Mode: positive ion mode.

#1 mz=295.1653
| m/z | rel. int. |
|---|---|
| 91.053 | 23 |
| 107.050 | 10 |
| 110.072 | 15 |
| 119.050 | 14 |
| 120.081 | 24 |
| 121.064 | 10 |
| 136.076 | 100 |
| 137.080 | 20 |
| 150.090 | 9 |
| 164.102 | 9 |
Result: Ion C15H23N2O4+, likely [M+H]+ of C15H22N2O4; structure open. Class: Carboxylic acids and derivatives. Estimated probability 0.92. RT = 1.3 min

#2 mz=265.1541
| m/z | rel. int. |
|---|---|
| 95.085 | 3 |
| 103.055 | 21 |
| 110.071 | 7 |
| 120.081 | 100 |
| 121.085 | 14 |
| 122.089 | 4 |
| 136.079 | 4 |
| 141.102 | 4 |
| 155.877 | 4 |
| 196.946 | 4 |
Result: Fragments: 120.081 C8H10N+, 103.055 C8H7+. Ion C14H21N2O3+, likely [M+H]+ of C14H20N2O3; structure open. Estimated probability 0.98. RT = 1.4 min

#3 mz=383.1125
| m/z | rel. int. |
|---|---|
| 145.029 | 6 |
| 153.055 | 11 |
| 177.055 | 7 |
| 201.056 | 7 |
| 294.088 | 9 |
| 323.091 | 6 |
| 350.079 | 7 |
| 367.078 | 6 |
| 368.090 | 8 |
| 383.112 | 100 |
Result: Fragments: 323.091 C19H15O5+, 201.056 C12H9O3+, 177.055 C10H9O3+, 153.055 C8H9O3+, 145.029 C9H5O2+. Ion C21H19O7+, likely [M+H]+ of C21H18O7; structure open. Estimated probability 0.90. RT = 6.0 min.
Chance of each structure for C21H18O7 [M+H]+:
COc1cc(C=CC2=CC(=O)C(=Cc3cc(O)c(O)c(OC)c3)O2)ccc1O (0.47)
not listed (0.53)

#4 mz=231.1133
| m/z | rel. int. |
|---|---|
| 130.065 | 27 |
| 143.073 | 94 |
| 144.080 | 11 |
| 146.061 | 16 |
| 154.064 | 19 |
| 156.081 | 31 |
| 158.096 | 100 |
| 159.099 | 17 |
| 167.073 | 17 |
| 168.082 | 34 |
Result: Assigned ions: 168.082 C12H10N+, 158.096 C11H12N+. [M+H]+ of C13H14N2O2. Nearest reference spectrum Tetrahydroharman-3-carboxylic acid, C1c2c([nH]c3ccccc23)C(C)NC1C(=O)O; the fit is partial, so an isomer is as likely. RT = 2.7 min

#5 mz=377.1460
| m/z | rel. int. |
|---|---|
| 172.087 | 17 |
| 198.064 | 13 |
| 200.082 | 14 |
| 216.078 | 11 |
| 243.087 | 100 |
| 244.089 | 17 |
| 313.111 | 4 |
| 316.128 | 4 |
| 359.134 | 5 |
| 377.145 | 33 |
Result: Fragments: 359.134 C17H19N4O5+, 316.128 C16H18N3O4+, 216.078 C11H10N3O2+, 200.082 C11H10N3O+, 172.087 C10H10N3+. C17H20N4O6, seen as [M+H]+; assigned to Riboflavin, Cc1cc2nc3c(=O)[nH]c(=O)nc-3n(CC(O)C(O)C(O)CO)c2cc1C. Class: Pteridines and derivatives. Estimated probability 0.91. RT = 3.3 min.
Chance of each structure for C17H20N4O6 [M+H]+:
Riboflavin, Cc1cc2nc3c(=O)[nH]c(=O)nc-3n(CC(O)C(O)C(O)CO)c2cc1C (0.91)
not listed (0.09)

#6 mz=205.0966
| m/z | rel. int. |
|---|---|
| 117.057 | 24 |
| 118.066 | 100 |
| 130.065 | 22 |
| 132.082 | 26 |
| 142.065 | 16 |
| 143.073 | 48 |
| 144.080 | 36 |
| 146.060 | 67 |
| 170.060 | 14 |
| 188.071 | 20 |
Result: The precursor loses C2H5NO2 (glycine) to 130.065. Characteristic ions: 130.065 indolylmethyl (quinolinium). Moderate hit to Tryptophan, C(N)(Cc1c[nH]c2ccccc12)C(=O)O; C11H12N2O2 as [M+H]+. The formula is firmer than the structure. RT = 1.0 min

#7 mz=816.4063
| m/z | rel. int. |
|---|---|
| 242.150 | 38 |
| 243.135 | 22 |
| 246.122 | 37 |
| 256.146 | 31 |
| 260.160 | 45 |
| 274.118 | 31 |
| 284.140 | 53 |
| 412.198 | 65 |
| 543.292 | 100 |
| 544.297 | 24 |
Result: Fragment formulas: 284.140 C16H18N3O2+, 256.146 C15H18N3O+, 242.150 C11H20N3O3+. Ion C41H54N9O9+, likely [M+H]+ of C41H53N9O9; structure open. Estimated probability 0.92. RT = 5.7 min

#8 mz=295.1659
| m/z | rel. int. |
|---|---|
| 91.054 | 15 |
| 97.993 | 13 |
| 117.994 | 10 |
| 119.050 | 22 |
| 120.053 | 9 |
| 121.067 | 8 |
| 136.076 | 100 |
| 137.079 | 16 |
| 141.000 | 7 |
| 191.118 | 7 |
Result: Fragment formulas: 136.076 C8H10NO+, 119.050 C8H7O+. Ion C15H23N2O4+, likely [M+H]+ of C15H22N2O4; structure open. Class: Carboxylic acids and derivatives. Estimated probability 0.96. RT = 2.0 min

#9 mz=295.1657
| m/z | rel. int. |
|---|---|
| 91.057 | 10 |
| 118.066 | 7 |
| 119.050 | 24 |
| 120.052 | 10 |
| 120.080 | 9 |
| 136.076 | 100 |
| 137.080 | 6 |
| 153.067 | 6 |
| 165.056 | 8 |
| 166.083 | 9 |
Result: Assigned ions: 136.076 C8H10NO+, 120.080 C8H10N+, 119.050 C8H7O+. Ion C15H23N2O4+, likely [M+H]+ of C15H22N2O4; structure open. Class: Carboxylic acids and derivatives. Estimated probability 0.98. RT = 1.4 min.
Chance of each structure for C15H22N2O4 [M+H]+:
CCCC(C)NC(=O)NC(Cc1ccc(O)cc1)C(=O)O (0.16)
3-(4-hydroxyphenyl)-2-(pentylcarbamoylamino)propanoic acid, CCCCCNC(=O)NC(Cc1ccc(O)cc1)C(=O)O (0.09)
CCC(CC)NC(=O)NC(Cc1ccc(O)cc1)C(=O)O (0.06)
CC(C)CCNC(=O)NC(Cc1ccc(O)cc1)C(=O)O (0.03)
not listed (0.66)

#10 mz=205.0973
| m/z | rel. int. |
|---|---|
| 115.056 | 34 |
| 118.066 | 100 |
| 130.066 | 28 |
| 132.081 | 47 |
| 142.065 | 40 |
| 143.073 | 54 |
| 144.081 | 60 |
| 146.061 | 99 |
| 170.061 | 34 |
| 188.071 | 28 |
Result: Fragments: 146.061 C9H8NO+, 118.066 C8H8N+. [M+H]+ of C11H12N2O2. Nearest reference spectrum Tryptophan, NC(Cc1c[nH]c2ccccc12)C(=O)O; the fit is partial, so an isomer is as likely. Belongs to Indoles and derivatives. RT = 0.9 min

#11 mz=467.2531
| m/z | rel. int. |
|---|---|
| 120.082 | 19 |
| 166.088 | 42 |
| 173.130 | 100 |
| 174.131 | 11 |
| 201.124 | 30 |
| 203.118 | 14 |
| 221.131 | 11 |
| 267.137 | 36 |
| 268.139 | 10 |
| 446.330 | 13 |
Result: Ion C22H35N4O7+, likely [M+H]+ of C22H34N4O7; structure open. Class: Polypeptides. Estimated probability 0.96. RT = 3.9 min

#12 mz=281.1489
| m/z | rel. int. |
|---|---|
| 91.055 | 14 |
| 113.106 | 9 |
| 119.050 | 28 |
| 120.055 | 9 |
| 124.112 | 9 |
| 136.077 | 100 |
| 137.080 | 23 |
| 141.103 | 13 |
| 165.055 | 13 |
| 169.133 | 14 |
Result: Fragments: 165.055 C9H9O3+, 136.077 C8H10NO+, 119.050 C8H7O+, 91.055 C7H7+. Ion C14H21N2O4+, likely [M+H]+ of C14H20N2O4; structure open. Class: Carboxylic acids and derivatives. Estimated probability 0.98. RT = 0.7 min.
Chance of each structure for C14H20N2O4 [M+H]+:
Val-Tyr, CC(C)C(N)C(=O)NC(Cc1ccc(O)cc1)C(=O)O (0.10)
Tyrosyl-Valine, CC(C)C(NC(=O)C(N)Cc1ccc(O)cc1)C(=O)O (0.07)
not listed (0.83)

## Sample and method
Species: Homo sapiens
Instrument: maXis
Study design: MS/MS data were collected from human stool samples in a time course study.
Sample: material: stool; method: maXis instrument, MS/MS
Dataset: Human Stool Study from Human Stool
